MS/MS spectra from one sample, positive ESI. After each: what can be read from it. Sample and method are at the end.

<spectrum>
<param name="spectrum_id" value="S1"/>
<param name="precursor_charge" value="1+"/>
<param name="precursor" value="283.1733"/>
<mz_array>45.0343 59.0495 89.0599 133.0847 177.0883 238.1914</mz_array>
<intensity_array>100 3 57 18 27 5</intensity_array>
<label>"C2H5O+" "" "C4H9O2+ from *CCOCCO" "C6H13O3+ from *CCOCCOCCO" "" ""</label>
</spectrum>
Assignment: Hexaethylene glycol, OCCOCCOCCOCCOCCOCCO; C12H26O7, [M+H]+. No standard was run.
Structure candidates for C12H26O7 [M+H]+, most likely first: Hexaethylene glycol, OCCOCCOCCOCCOCCOCCO: 0.96 | none of these: 0.04

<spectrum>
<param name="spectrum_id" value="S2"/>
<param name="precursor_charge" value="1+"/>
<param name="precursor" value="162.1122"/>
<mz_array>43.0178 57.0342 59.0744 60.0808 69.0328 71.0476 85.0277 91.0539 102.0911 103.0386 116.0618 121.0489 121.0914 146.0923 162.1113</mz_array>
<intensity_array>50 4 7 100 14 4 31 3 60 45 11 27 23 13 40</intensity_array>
<label>"C2H3O+ loss of C5H13NO2" "" "" "C3H10N+ loss of C4H6O3" "C4H5O+ loss of C3H11NO2" "" "C4H5O2+ loss of C3H11NO" "" "C5H12NO+ loss of C2H4O2" "C4H7O3+ loss of C3H9N" "" "" "" "" "precursor"</label>
</spectrum>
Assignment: Ion formula C7H16NO3+; adduct and structure open. Likely class: Organonitrogen compounds.

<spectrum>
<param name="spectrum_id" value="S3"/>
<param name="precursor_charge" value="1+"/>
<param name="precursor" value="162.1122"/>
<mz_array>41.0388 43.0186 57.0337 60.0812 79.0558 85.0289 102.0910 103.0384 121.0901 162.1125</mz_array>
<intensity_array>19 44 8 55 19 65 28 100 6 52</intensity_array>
<label>"C3H5+ loss of C4H11NO3" "C2H3O+ loss of C5H13NO2" "C3H5O+ loss of C4H11NO2" "C3H10N+ loss of C4H6O3" "C6H7+ loss of CH9NO3" "C4H5O2+ loss of C3H11NO" "C5H12NO+ loss of C2H4O2" "C4H7O3+ loss of C3H9N" "" "precursor"</label>
</spectrum>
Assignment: Ion formula C7H16NO3+; adduct and structure open. Likely class: Organonitrogen compounds.

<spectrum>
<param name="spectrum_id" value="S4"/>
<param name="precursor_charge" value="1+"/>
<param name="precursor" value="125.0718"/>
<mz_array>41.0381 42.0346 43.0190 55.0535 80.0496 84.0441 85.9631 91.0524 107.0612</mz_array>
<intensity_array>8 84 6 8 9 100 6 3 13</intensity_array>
<label>"C3H5+ loss of C3H4N2O" "C2H4N+ loss of C4H5NO" "C2H3O+ loss of C4H6N2" "C4H7+ loss of C2H2N2O" "C5H6N+ loss of CH3NO" "C4H6NO+ loss of C2H3N" "" "" "C6H7N2+ loss of H2O"</label>
</spectrum>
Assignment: Ion formula C6H9N2O+; adduct and structure open.

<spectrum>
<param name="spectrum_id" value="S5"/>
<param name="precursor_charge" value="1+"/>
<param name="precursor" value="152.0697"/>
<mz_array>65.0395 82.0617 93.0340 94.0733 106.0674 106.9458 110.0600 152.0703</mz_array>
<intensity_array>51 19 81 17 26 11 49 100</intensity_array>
<label>"C5H5+ loss of C3H5NO2" "" "C6H5O+ loss of C2H5NO" "" "" "" "C6H8NO+ loss of C2H2O" "precursor"</label>
</spectrum>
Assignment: Likely formula C8H9NO2 ([M+H]+, ion C8H10NO2+).
Structure candidates for C8H9NO2 [M+H]+, most likely first: Acetaminophen, CC(=O)Nc1ccc(O)cc1: 0.35 | N-[(E)-2-(furan-3-yl)ethenyl]acetamide, CC(=O)NC=Cc1ccoc1: 0.06 | 3-Acetamidophenol, CC(=O)Nc1cccc(O)c1: 0.05 | none of these: 0.54

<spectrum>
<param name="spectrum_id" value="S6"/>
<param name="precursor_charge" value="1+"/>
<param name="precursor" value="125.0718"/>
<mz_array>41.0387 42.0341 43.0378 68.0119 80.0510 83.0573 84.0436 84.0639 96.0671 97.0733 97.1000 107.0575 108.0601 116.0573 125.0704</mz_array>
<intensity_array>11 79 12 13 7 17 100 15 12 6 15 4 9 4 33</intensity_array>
<label>"C3H5+ loss of C3H4N2O" "C2H4N+ loss of C4H5NO" "" "C3H2NO+ loss of C3H7N" "C5H6N+ loss of CH3NO" "" "C4H6NO+ loss of C2H3N" "" "" "" "" "" "" "" "precursor"</label>
</spectrum>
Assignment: Ion formula C6H9N2O+; adduct and structure open.

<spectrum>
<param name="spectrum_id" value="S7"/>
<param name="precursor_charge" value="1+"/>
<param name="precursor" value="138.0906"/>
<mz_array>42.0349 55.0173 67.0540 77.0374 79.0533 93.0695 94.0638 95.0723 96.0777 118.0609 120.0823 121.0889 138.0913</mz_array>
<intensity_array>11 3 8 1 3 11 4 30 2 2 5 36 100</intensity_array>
<label>"C2H4N+ loss of C6H8O" "C3H3O+ loss of C5H9N" "C5H7+ loss of C3H5NO" "" "C6H7+ loss of C2H5NO" "C7H9+ loss of CH3NO" "C6H8N+ loss of C2H4O" "" "" "" "C8H10N+ loss of H2O" "" "precursor"</label>
</spectrum>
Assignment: Likely formula C8H11NO ([M+H]+, ion C8H12NO+).
Structure candidates, most likely first: 2,4,6-Trimethylpyridine 1-oxide, Cc1cc(C)[n+]([O-])c(C)c1 as [M+H]+: 0.25 | 1-hydroxy-2,4,5-trimethylpyridin-1-ium, Cc1cc(C)[n+](O)cc1C as [M]+: 0.13 | 1-hydroxy-2,3,6-trimethylpyridin-1-ium, Cc1ccc(C)[n+](O)c1C as [M]+: 0.09 | 1-hydroxy-2,3,4-trimethylpyridin-1-ium, Cc1cc[n+](O)c(C)c1C as [M]+: 0.07 | 2,3,5-trimethyl-1-oxidopyridin-1-ium, Cc1cc(C)c(C)[n+]([O-])c1 as [M+H]+: 0.04 | none of these: 0.42

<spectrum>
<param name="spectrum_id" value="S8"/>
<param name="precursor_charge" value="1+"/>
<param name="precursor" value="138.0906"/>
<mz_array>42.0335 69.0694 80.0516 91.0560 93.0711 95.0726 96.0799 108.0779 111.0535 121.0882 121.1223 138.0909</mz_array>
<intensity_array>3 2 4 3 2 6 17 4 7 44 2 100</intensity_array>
<label>"C2H4N+ loss of C6H8O" "C5H9+ loss of C3H3NO" "" "" "C7H9+ loss of CH3NO" "" "C6H10N+ loss of C2H2O" "" "" "" "" "precursor"</label>
</spectrum>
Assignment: Ion formula C8H12NO+; adduct and structure open.
Structure candidates for C8H12NO [M]+, most likely first: 1-hydroxy-2,4,6-trimethylpyridin-1-ium, Cc1cc(C)[n+](O)c(C)c1: 0.15 | 1-hydroxy-2,3,4-trimethylpyridin-1-ium, Cc1cc[n+](O)c(C)c1C: 0.10 | 1-hydroxy-2,4,5-trimethylpyridin-1-ium, Cc1cc(C)[n+](O)cc1C: 0.10 | 1-hydroxy-2,3,6-trimethylpyridin-1-ium, Cc1ccc(C)[n+](O)c1C: 0.08 | none of these: 0.57

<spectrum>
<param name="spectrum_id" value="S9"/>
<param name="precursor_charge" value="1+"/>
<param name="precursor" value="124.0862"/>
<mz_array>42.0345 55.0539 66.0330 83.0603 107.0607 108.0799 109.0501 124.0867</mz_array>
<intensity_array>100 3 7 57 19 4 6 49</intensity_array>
<label>"C2H4N+ loss of C4H6N2" "" "C4H4N+ loss of C2H6N2" "C4H7N2+ loss of C2H3N" "C6H7N2+ loss of NH3" "" "" "precursor"</label>
</spectrum>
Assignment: Ion formula C6H10N3+; adduct and structure open.

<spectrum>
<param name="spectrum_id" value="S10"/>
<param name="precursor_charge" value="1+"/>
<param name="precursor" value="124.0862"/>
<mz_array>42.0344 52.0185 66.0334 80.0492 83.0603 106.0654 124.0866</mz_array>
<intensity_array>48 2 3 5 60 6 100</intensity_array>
<label>"C2H4N+ loss of C4H6N2" "" "C4H4N+ loss of C2H6N2" "C5H6N+ loss of CH4N2" "C4H7N2+ loss of C2H3N" "" "precursor"</label>
</spectrum>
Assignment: Ion formula C6H10N3+; adduct and structure open.

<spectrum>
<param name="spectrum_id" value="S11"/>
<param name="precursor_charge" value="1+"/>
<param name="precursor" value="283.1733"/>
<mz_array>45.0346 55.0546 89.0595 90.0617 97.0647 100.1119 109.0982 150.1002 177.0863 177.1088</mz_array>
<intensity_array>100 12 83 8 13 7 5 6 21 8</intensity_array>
<label>"C2H5O+" "C4H7+" "C4H9O2+ from *CCOCCO" "" "C6H9O+ loss of C6H18O6" "" "" "" "" ""</label>
</spectrum>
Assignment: Hexaethylene glycol, OCCOCCOCCOCCOCCOCCO; C12H26O7, [M+H]+. No standard was run.
Structure candidates for C12H26O7 [M+H]+, most likely first: Hexaethylene glycol, OCCOCCOCCOCCOCCOCCO: 0.93 | none of these: 0.07

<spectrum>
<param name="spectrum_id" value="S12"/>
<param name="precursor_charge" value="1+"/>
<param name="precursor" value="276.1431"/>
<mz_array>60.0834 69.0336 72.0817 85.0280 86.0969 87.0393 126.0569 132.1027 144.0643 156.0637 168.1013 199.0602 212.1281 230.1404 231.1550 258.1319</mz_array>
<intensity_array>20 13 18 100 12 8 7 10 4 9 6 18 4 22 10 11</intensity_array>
<label>"" "C4H5O+" "C4H10N+" "C4H5O2+ loss of C8H17NO4" "C5H12N+ loss of C7H10O6" "" "" "C6H14NO2+ loss of C6H8O4" "" "" "C9H14NO2+ loss of C3H8O4" "C9H11O5+ loss of C3H11NO" "" "C11H20NO4+ loss of CH2O2" "" "C12H20NO5+ loss of H2O"</label>
</spectrum>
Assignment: Likely formula C12H21NO6 ([M+H]+, ion C12H22NO6+).

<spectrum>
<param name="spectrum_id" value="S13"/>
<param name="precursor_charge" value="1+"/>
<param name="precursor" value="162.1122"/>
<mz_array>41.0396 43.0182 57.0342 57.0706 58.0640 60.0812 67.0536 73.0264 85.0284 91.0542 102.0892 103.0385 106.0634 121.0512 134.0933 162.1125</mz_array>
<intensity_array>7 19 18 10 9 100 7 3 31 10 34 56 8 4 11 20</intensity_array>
<label>"C3H5+ loss of C4H11NO3" "C2H3O+ loss of C5H13NO2" "C3H5O+ loss of C4H11NO2" "C4H9+ loss of C3H7NO3" "C3H8N+ loss of C4H8O3" "C3H10N+ loss of C4H6O3" "C5H7+ loss of C2H9NO3" "" "C4H5O2+ loss of C3H11NO" "C7H7+ loss of H9NO3" "" "C4H7O3+ loss of C3H9N" "" "" "" "precursor"</label>
</spectrum>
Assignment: Ion formula C7H16NO3+; adduct and structure open. Likely class: Organonitrogen compounds.

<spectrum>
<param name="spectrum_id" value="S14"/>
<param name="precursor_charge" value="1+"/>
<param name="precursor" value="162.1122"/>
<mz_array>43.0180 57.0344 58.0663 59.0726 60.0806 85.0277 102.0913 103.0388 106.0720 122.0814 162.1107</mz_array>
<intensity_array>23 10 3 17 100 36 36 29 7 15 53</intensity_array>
<label>"C2H3O+ loss of C5H13NO2" "C3H5O+ loss of C4H11NO2" "" "" "C3H10N+ loss of C4H6O3" "C4H5O2+ loss of C3H11NO" "C5H12NO+ loss of C2H4O2" "C4H7O3+ loss of C3H9N" "" "C4H12NO3+ loss of C3H4" "precursor"</label>
</spectrum>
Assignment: Ion formula C7H16NO3+; adduct and structure open.

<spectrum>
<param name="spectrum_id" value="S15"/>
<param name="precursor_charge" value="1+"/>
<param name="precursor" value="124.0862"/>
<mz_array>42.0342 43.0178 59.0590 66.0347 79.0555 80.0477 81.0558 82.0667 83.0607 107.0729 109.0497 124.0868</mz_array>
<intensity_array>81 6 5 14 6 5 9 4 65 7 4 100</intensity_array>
<label>"C2H4N+ loss of C4H6N2" "" "C2H7N2+ loss of C4H3N" "C4H4N+ loss of C2H6N2" "" "" "" "C5H8N+ loss of CH2N2" "C4H7N2+ loss of C2H3N" "" "" "precursor"</label>
</spectrum>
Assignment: Ion formula C6H10N3+; adduct and structure open.

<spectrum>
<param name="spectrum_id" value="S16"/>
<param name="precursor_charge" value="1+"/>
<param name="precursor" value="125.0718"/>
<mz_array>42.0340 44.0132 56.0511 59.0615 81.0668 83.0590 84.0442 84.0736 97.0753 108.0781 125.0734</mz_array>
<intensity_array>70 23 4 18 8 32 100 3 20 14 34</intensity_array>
<label>"C2H4N+ loss of C4H5NO" "CH2NO+ loss of C5H7N" "" "C2H7N2+ loss of C4H2O" "" "C4H7N2+ loss of C2H2O" "C4H6NO+ loss of C2H3N" "" "C5H9N2+ loss of CO" "" ""</label>
</spectrum>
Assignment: Ion formula C6H9N2O+; adduct and structure open.

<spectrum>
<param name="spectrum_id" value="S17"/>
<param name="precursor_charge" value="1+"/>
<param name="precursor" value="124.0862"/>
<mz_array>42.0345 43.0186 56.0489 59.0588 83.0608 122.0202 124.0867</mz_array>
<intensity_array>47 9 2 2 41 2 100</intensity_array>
<label>"C2H4N+ loss of C4H6N2" "" "" "C2H7N2+ loss of C4H3N" "C4H7N2+ loss of C2H3N" "" "precursor"</label>
</spectrum>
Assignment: Ion formula C6H10N3+; adduct and structure open.

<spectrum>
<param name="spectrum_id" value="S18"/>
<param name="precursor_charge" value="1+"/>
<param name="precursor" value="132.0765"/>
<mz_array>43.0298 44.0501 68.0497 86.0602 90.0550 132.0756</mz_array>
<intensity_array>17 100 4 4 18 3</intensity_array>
<label>"" "C2H6N+ loss of C2H4N2O2" "" "" "C3H8NO2+ loss of CH2N2" "precursor"</label>
</spectrum>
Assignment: Neutral formula C4H9N3O2 ([M+H]+); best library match Creatine, SMILES CN(CC(=O)O)C(=N)N. No standard was run, so an isomer is possible.

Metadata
Sample origin: Homo sapiens
Mass spectrometer: 6545 Q-TOF LC/MS
Data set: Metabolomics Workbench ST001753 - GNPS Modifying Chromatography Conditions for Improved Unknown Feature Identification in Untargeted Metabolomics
